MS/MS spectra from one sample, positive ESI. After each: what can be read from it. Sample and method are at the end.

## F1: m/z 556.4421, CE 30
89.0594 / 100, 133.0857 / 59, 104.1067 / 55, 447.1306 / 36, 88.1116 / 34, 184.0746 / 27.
Composition C28H62NO9+; not identified further. Confidence 0.96. Observed at 3.3 min.

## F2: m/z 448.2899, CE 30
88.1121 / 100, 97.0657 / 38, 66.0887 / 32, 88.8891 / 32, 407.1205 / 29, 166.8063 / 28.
No confident match or formula. Observed at 3.3 min.

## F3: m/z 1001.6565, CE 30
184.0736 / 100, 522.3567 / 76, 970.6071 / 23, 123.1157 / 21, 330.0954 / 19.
Unknown. Observed at 3.3 min.

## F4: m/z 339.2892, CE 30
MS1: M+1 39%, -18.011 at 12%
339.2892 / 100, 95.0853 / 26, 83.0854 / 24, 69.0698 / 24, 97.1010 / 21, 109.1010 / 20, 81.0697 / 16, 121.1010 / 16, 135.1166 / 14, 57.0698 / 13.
Fragment formulas: 109.1010 C8H13+, 97.1010 C7H13+, 95.0853 C7H11+, 83.0854 C6H11+, 81.0697 C6H9+, 69.0698 C5H9+. Composition C21H39O3+; not identified further. Confidence 1.00. Observed at 3.3 min.

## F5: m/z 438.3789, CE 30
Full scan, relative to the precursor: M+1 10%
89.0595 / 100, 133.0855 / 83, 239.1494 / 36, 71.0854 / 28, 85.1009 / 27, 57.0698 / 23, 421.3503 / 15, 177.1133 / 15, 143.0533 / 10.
Likely formula C23H48O6 ([M+NH4]+, ion C23H52NO6+). Confidence 0.98. Observed at 3.3 min.
Chance of each structure for C23H48O6 [M+NH4]+: 2-[2-[2-[2-(2-tridecoxyethoxy)ethoxy]ethoxy]ethoxy]ethanol, CCCCCCCCCCCCCOCCOCCOCCOCCOCCO (30%); other (70%)

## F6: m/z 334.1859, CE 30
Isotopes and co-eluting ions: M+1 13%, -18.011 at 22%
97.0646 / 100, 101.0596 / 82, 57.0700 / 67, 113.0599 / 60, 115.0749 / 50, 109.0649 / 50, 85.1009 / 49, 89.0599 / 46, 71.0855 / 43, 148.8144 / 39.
Composition C15H28NO7+; not identified further. Confidence 0.95. Observed at 3.3 min.

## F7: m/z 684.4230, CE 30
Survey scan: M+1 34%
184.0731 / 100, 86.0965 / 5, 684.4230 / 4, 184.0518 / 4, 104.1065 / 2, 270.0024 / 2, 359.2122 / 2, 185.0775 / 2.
Formula only (level 4): C36H62NO9P, [M+H]+. Observed at 3.3 min.

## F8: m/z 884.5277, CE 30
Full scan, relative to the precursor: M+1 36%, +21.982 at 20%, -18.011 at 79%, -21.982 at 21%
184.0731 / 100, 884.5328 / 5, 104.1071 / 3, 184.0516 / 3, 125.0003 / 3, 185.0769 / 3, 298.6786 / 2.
Unknown. Observed at 3.3 min.

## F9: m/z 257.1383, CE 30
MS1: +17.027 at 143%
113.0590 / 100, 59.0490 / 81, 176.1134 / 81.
Composition C13H21O5+; not identified further. This ion alone may not settle the call. Confidence 0.92. Observed at 3.3 min.

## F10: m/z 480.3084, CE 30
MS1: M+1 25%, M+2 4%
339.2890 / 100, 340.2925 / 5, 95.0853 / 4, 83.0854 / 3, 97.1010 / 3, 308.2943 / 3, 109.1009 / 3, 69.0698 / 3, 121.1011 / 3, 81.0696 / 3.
Fragments are those of a lysophosphatidylethanolamine. Mass fits LPE 18:1, C23H46NO7P, as [M+H]+. Observed at 3.3 min.

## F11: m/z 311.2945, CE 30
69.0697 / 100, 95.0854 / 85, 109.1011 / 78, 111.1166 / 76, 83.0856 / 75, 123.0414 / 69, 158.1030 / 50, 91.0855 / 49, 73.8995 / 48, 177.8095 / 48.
Peaks explained: 111.1166 C8H15+, 109.1011 C8H13+, 95.0854 C7H11+, 69.0697 C5H9+. Composition C20H39O2+; not identified further. Confidence 0.99. Observed at 3.3 min.
Chance of each structure for C20H38O2 [M+H]+: oleyl acetate, CCCCCCCCC=CCCCCCCCCOC(C)=O (29%); 2-[(9Z,12Z)-octadeca-9,12-dienoxy]ethanol, CCCCCC=CCC=CCCCCCCCCOCCO (13%); 13E-Octadecenyl acetate, CCCCC=CCCCCCCCCCCCCOC(C)=O (7%); other (51%)

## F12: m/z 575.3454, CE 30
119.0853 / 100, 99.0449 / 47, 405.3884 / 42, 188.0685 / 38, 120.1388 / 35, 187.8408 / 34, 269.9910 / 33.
Not annotated. Observed at 3.3 min.

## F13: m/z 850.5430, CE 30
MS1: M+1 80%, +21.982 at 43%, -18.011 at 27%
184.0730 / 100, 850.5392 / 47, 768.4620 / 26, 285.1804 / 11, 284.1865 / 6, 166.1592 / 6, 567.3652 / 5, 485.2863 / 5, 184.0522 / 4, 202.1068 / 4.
No annotation. Observed at 3.3 min.

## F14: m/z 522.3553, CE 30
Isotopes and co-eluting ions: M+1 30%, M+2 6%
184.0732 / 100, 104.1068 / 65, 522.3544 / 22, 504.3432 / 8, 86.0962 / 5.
Lipid: LPC 18:1 (C26H52NO7P, [M+H]+). Double-bond position and branching are not determined. Observed at 3.4 min.

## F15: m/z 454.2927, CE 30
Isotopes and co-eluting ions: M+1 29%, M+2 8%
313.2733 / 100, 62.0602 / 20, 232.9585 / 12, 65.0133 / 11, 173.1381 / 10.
Peaks explained: 313.2733 C19H37O3+, 62.0602 C2H8NO+. Lipid: LPE 16:0 (C21H44NO7P, [M+H]+). Observed at 3.4 min.

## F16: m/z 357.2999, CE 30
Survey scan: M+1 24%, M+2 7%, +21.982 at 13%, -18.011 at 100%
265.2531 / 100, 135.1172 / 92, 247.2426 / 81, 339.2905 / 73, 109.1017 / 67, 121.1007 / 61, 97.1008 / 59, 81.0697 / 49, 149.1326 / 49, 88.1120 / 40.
Likely formula C21H40O4 ([M+H]+, ion C21H41O4+). Class: Glycerolipids. Confidence 0.94. Observed at 3.4 min.

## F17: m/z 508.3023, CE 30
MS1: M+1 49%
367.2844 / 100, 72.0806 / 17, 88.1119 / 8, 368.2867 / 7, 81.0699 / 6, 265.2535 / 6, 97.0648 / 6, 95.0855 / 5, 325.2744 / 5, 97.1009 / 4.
Assigned ions: 367.2844 C22H39O4+, 97.0648 C6H9O+, 95.0855 C7H11+, 88.1119 C5H14N+, 81.0699 C6H9+, 72.0806 C4H10N+. Likely formula C24H46NO8P ([M+H]+, ion C24H47NO8P+). Confidence 0.95. Observed at 3.4 min.
Chance of each structure for C24H46NO8P [M+H]+: CCCCCCCCC=CCCCCCCCC(=O)OCC(COP(=O)(O)OCCN)OC=O (in silico) (7%); CCCCCCCCC=CCCCCCCCC(=O)OC(COC=O)COP(=O)(O)OCCN (in silico) (4%); other (89%)

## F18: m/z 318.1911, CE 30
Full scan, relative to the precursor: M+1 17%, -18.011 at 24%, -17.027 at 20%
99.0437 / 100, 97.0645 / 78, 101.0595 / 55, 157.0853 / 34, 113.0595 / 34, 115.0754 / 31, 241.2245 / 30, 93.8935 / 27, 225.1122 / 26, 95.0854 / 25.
Best ion formula, uncertain: C15H28NO6+. Confidence 0.87. Observed at 3.4 min.

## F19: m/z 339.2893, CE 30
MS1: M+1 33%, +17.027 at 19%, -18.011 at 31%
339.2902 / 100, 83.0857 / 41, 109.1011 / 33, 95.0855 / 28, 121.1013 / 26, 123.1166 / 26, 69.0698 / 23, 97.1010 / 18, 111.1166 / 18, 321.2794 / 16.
Peaks explained: 121.1013 C9H13+, 109.1011 C8H13+, 95.0855 C7H11+, 83.0857 C6H11+. Composition C21H39O3+; not identified further. May be an in-source fragment. Confidence 1.00. Observed at 3.4 min.

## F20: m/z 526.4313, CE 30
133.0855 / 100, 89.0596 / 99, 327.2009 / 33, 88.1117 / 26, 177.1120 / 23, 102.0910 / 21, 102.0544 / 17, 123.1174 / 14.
Main product ions: 327.2009 C14H31O8+, 123.1174 C9H15+. Composition C27H60NO8+; not identified further. Confidence 0.99. Observed at 3.4 min.

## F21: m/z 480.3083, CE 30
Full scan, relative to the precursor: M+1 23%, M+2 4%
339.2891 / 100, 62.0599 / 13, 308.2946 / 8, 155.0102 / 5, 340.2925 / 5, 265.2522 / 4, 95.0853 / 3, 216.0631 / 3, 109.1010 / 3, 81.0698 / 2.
Main product ions: 339.2891 C21H39O3+, 308.2946 C20H38NO+, 265.2522 C18H33O+, 155.0102 C3H8O5P+, 62.0599 C2H8NO+. Fragments are those of a lysophosphatidylethanolamine. Mass fits LPE 18:1, C23H46NO7P, as [M+H]+. Observed at 3.4 min.

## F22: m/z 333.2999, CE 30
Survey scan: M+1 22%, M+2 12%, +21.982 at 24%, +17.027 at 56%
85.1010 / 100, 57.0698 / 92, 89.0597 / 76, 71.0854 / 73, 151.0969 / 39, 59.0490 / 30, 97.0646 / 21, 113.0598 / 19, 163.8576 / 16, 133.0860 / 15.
Assigned ions: 151.0969 C6H15O4+, 85.1010 C6H13+, 71.0854 C5H11+, 57.0698 C4H9+. Composition C19H41O4+; not identified further. Class: Organooxygen compounds. Confidence 1.00. Observed at 3.4 min.

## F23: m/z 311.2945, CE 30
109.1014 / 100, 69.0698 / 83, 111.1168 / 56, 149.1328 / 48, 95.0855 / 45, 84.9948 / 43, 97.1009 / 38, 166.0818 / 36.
Composition C20H39O2+; not identified further. Confidence 0.98. Observed at 3.4 min.

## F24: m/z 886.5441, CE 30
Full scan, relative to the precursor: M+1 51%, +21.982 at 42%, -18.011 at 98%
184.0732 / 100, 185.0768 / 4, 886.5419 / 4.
Unknown. Observed at 3.4 min.

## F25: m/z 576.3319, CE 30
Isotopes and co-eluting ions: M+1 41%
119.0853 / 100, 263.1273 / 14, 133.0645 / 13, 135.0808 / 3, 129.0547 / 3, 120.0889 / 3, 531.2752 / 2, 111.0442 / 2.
Not annotated. Observed at 3.4 min.

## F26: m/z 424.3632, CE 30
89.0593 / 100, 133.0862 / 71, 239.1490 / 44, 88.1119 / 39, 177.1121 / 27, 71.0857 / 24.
Composition C22H50NO6+; not identified further. Confidence 0.98. Observed at 3.4 min.

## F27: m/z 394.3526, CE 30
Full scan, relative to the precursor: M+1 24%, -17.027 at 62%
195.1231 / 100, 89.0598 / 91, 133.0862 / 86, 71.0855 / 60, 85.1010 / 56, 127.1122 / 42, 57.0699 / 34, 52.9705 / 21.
Likely formula C21H44O5 ([M+NH4]+, ion C21H48NO5+). Confidence 0.95. Observed at 3.4 min.
Chance of each structure for C21H44O5 [M+NH4]+: 2-[2-[2-(2-tridecoxyethoxy)ethoxy]ethoxy]ethanol, CCCCCCCCCCCCCOCCOCCOCCOCCO (30%); 2-[2-[2-[2-(11-methyldodecoxy)ethoxy]ethoxy]ethoxy]ethanol, CC(C)CCCCCCCCCCOCCOCCOCCOCCO (5%); other (65%)

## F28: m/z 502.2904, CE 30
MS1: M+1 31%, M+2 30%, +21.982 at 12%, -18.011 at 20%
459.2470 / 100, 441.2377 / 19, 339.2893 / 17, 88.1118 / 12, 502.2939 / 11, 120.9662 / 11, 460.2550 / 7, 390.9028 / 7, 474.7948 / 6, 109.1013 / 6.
C23H46NO7P, [M+Na]+: LPE 18:1 or an isomer (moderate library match). Observed at 3.4 min.

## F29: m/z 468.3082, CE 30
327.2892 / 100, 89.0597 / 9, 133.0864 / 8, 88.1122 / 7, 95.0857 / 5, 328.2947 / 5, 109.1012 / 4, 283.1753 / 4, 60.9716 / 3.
Composition C22H47NO7P+; not identified further. Confidence 0.99. Observed at 3.5 min.

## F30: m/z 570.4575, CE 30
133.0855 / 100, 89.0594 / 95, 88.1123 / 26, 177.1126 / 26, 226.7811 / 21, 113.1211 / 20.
Fragments: 177.1126 C8H17O4+, 133.0855 C6H13O3+, 89.0594 C4H9O2+. Composition C29H64NO9+; not identified further. Confidence 0.97. Observed at 3.5 min.

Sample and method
Organism or sample type: Caenorhabditis elegans
Mass spectrometer: Thermo Orbitrap ID-X Tribrid
Study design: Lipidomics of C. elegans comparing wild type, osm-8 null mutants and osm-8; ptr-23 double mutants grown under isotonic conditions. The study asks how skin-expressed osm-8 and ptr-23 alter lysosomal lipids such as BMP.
This injection: material: whole worms (day 1 adults); time: day 1 adult; method: positive mode lipidomics, C18; medium: NGM plates with OP50, 51 mM NaCl; genotype: osm-8(dr170) mutant
Dataset: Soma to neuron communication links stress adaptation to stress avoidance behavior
